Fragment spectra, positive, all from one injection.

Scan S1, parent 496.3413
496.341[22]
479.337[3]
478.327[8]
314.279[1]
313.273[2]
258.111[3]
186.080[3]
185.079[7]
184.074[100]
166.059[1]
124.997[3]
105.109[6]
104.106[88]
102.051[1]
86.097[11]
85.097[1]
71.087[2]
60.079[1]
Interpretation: [M+H]+ of LPC 16:0, C24H50NO7P (rule-based lipid annotation). Elutes at 22.9 min.
Fragment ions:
  86.097: C5H12N+
  104.106: C5H14NO+
  478.327: C24H49NO6P+ (H2O lost)
  496.341: C24H51NO7P+ precursor

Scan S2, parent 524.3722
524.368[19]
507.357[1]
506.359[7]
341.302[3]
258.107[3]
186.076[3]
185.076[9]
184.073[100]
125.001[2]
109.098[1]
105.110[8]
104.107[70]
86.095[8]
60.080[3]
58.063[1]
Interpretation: LPC 18:0, C26H54NO7P, [M+H]+; lysophosphatidylcholine by its class-specific fragments. The spectrum gives chain length, not branching or attachment site. Elutes at 22.1 min.
Fragment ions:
  104.107: C5H14NO+
  184.073: C5H15NO4P+
  506.359: C26H53NO6P+ (H2O lost)
  524.368: C26H55NO7P+ precursor

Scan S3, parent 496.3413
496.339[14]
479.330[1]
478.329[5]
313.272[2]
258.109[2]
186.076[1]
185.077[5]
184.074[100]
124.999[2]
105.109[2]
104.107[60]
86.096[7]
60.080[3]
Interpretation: Level 3: LPC 16:0 | C24H50NO7P | [M+H]+. Elutes at 22.4 min.
Fragment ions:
  86.096: C5H12N+
  104.107: C5H14NO+
  184.074: C5H15NO4P+
  478.329: C24H49NO6P+ (H2O lost)
  496.339: C24H51NO7P+ precursor

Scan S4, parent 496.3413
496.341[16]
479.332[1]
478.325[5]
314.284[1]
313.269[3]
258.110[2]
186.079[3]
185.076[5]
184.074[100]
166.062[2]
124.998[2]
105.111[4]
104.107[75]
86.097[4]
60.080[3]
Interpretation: Fragments are those of a lysophosphatidylcholine. Mass fits LPC 16:0, C24H50NO7P, as [M+H]+. Branching and the place of the chain on the backbone are not determined. Elutes at 22.4 min.
Fragment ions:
  86.097: C5H12N+
  104.107: C5H14NO+
  184.074: C5H15NO4P+
  496.341: C24H51NO7P+ precursor

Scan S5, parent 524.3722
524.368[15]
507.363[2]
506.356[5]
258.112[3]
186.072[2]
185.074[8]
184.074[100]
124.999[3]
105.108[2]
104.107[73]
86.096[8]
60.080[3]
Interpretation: LPC 18:0, C26H54NO7P, [M+H]+; lysophosphatidylcholine by its class-specific fragments. Elutes at 22.1 min.
Fragment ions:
  86.096: C5H12N+
  104.107: C5H14NO+
  184.074: C5H15NO4P+
  524.368: C26H55NO7P+ precursor

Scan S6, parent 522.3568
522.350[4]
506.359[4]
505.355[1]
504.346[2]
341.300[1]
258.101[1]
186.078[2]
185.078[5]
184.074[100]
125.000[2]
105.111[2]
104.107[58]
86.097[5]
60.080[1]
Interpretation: LPC 18:1, C26H52NO7P, [M+H]+; lysophosphatidylcholine by its class-specific fragments. Elutes at 21.4 min.
Fragment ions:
  86.097: C5H12N+
  104.107: C5H14NO+
  184.074: C5H15NO4P+
  522.350: C26H53NO7P+ precursor

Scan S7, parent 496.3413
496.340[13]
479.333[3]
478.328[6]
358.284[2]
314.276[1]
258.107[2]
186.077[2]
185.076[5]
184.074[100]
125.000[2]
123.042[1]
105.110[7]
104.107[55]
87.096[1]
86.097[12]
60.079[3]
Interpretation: Lipid: LPC 16:0 (C24H50NO7P, [M+H]+). Elutes at 21.9 min.
Fragment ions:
  86.097: C5H12N+
  104.107: C5H14NO+
  184.074: C5H15NO4P+
  478.328: C24H49NO6P+ (H2O lost)
  496.340: C24H51NO7P+ precursor

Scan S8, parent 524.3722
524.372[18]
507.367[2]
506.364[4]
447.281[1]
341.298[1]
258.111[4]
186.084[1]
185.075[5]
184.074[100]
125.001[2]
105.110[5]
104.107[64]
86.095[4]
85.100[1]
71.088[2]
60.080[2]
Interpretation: [M+H]+ of LPC 18:0, C26H54NO7P (rule-based lipid annotation). Elutes at 23.6 min.
Fragment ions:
  104.107: C5H14NO+
  184.074: C5H15NO4P+
  524.372: C26H55NO7P+ precursor

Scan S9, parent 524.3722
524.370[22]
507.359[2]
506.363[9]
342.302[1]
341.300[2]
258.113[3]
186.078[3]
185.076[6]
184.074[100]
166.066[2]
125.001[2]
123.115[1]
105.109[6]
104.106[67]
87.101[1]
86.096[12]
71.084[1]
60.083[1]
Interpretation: lysophosphatidylcholine; LPC 18:0; C26H54NO7P; [M+H]+. Elutes at 21.6 min.
Fragment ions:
  86.096: C5H12N+
  104.106: C5H14NO+
  184.074: C5H15NO4P+
  524.370: C26H55NO7P+ precursor

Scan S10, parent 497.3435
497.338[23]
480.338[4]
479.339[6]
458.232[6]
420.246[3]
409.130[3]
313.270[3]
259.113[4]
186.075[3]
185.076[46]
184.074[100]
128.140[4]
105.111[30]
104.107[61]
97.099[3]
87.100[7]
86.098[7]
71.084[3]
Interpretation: No confident match or formula. Elutes at 22.1 min.

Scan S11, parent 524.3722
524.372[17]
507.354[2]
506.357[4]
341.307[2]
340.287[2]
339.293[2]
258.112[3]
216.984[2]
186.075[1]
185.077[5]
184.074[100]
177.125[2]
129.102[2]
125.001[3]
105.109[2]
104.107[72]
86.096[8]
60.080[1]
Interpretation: [M+H]+ of LPC 18:0, C26H54NO7P (rule-based lipid annotation). The spectrum gives chain length, not branching or attachment site. Elutes at 24.2 min.
Fragment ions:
  86.096: C5H12N+
  104.107: C5H14NO+
  184.074: C5H15NO4P+
  506.357: C26H53NO6P+ (H2O lost)
  524.372: C26H55NO7P+ precursor

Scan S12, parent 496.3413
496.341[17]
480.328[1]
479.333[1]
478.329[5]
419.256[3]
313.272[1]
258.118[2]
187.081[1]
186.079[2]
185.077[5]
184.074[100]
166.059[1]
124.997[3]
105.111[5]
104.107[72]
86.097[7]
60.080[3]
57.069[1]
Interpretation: lysophosphatidylcholine; LPC 16:0; C24H50NO7P; [M+H]+. Elutes at 22.9 min.
Fragment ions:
  86.097: C5H12N+
  104.107: C5H14NO+
  184.074: C5H15NO4P+
  478.329: C24H49NO6P+ (H2O lost)
  496.341: C24H51NO7P+ precursor

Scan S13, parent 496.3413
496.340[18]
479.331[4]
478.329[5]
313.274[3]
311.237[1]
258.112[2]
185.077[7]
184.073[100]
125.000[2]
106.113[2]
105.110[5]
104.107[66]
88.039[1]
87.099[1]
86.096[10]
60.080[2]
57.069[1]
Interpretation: lysophosphatidylcholine; LPC 16:0; C24H50NO7P; [M+H]+. Elutes at 21.9 min.
Fragment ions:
  86.096: C5H12N+
  104.107: C5H14NO+
  184.073: C5H15NO4P+
  478.329: C24H49NO6P+ (H2O lost)
  496.340: C24H51NO7P+ precursor

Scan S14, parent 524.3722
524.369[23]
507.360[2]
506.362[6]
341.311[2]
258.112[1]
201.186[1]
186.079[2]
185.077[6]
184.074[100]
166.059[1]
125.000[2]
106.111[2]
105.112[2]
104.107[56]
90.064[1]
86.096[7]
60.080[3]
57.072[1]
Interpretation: Fragments are those of a lysophosphatidylcholine. Mass fits LPC 18:0, C26H54NO7P, as [M+H]+. Elutes at 21.6 min.
Fragment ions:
  86.096: C5H12N+
  104.107: C5H14NO+
  184.074: C5H15NO4P+
  524.369: C26H55NO7P+ precursor

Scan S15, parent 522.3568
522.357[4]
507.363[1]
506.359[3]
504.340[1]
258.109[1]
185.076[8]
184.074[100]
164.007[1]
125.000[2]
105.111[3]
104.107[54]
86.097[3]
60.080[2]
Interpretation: [M+H]+ of LPC 18:1, C26H52NO7P (rule-based lipid annotation). Elutes at 21.9 min.
Fragment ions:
  104.107: C5H14NO+
  184.074: C5H15NO4P+
  522.357: C26H53NO7P+ precursor

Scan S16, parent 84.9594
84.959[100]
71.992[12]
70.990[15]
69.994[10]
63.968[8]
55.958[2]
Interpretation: No confident match or formula. Elutes at 22.8 min.

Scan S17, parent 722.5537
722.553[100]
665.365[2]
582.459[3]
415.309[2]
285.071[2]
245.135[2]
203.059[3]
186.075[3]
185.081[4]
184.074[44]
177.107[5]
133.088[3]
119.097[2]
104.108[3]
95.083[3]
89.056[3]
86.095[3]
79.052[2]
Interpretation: Not annotated. Elutes at 21.5 min.

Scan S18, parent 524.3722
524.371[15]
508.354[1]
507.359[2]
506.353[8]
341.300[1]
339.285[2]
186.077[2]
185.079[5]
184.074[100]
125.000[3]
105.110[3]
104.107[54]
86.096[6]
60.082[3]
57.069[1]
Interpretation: Level 3: LPC 18:0 | C26H54NO7P | [M+H]+. Elutes at 23.6 min.
Fragment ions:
  86.096: C5H12N+
  104.107: C5H14NO+
  184.074: C5H15NO4P+
  524.371: C26H55NO7P+ precursor

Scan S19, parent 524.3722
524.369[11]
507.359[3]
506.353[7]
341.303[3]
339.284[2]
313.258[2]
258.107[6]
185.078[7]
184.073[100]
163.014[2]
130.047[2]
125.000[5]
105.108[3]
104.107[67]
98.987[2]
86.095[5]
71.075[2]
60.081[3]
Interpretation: Fragments are those of a lysophosphatidylcholine. Mass fits LPC 18:0, C26H54NO7P, as [M+H]+. The spectrum gives chain length, not branching or attachment site. Elutes at 24.1 min.
Fragment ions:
  104.107: C5H14NO+
  125.000: C2H6O4P+
  184.073: C5H15NO4P+
  524.369: C26H55NO7P+ precursor

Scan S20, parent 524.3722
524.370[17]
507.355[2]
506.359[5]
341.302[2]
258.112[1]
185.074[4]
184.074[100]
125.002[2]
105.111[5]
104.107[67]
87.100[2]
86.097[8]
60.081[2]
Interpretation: LPC 18:0, C26H54NO7P, [M+H]+; lysophosphatidylcholine by its class-specific fragments. Elutes at 23.1 min.
Fragment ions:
  86.097: C5H12N+
  104.107: C5H14NO+
  184.074: C5H15NO4P+
  506.359: C26H53NO6P+ (H2O lost)
  524.370: C26H55NO7P+ precursor

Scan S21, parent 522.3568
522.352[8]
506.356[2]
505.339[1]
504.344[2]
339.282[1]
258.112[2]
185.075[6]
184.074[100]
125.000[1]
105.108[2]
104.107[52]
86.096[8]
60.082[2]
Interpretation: LPC 18:1, C26H52NO7P, [M+H]+; lysophosphatidylcholine by its class-specific fragments. Elutes at 21.4 min.
Fragment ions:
  86.096: C5H12N+
  104.107: C5H14NO+
  522.352: C26H53NO7P+ precursor

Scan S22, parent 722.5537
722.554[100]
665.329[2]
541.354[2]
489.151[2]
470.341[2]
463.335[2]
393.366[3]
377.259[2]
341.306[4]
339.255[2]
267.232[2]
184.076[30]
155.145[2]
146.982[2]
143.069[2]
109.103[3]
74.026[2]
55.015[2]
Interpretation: Not annotated. Elutes at 21.5 min.

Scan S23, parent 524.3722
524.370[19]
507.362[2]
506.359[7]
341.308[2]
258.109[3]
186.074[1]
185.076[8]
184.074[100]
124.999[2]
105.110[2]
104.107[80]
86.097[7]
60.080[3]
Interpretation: LPC 18:0, C26H54NO7P, [M+H]+; lysophosphatidylcholine by its class-specific fragments. Elutes at 22.6 min.
Fragment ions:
  86.097: C5H12N+
  104.107: C5H14NO+
  184.074: C5H15NO4P+
  506.359: C26H53NO6P+ (H2O lost)
  524.370: C26H55NO7P+ precursor

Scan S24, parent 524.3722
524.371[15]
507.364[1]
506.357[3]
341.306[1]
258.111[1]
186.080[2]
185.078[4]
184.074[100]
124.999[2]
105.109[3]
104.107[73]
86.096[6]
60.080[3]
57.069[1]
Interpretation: Fragments are those of a lysophosphatidylcholine. Mass fits LPC 18:0, C26H54NO7P, as [M+H]+. Elutes at 22.6 min.
Fragment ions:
  86.096: C5H12N+
  104.107: C5H14NO+
  184.074: C12H10NO+
  524.371: C26H55NO7P+ precursor

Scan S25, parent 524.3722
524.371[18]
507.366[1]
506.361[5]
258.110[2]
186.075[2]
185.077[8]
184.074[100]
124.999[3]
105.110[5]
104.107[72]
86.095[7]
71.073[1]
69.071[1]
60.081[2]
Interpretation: Fragments are those of a lysophosphatidylcholine. Mass fits LPC 18:0, C26H54NO7P, as [M+H]+. Elutes at 23.1 min.
Fragment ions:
  86.095: C5H12N+
  104.107: C5H14NO+
  184.074: C5H15NO4P+
  506.361: C26H53NO6P+ (H2O lost)
  524.371: C26H55NO7P+ precursor

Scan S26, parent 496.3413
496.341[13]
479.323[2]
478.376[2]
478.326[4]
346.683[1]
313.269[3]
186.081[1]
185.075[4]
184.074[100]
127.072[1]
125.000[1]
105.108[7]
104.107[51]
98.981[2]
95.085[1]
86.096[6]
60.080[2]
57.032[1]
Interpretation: Lipid: LPC 16:0 (C24H50NO7P, [M+H]+). Elutes at 23.4 min.
Fragment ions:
  86.096: C5H12N+
  104.107: C5H14NO+
  184.074: C5H15NO4P+
  496.341: C24H51NO7P+ precursor

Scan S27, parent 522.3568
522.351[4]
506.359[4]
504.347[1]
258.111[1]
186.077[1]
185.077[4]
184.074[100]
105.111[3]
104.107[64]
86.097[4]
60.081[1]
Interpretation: lysophosphatidylcholine; LPC 18:1; C26H52NO7P; [M+H]+. Elutes at 22.4 min.
Fragment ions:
  104.107: C5H14NO+
  184.074: C5H15NO4P+
  522.351: C26H53NO7P+ precursor

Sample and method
Organism: Homo sapiens
MS platform: 6545 Q-TOF LC/MS
Material: lung cancer cell lysate
Time: 48 hours
Dose: 10 uM
Strain: A549
Treatment: DRB18
Project: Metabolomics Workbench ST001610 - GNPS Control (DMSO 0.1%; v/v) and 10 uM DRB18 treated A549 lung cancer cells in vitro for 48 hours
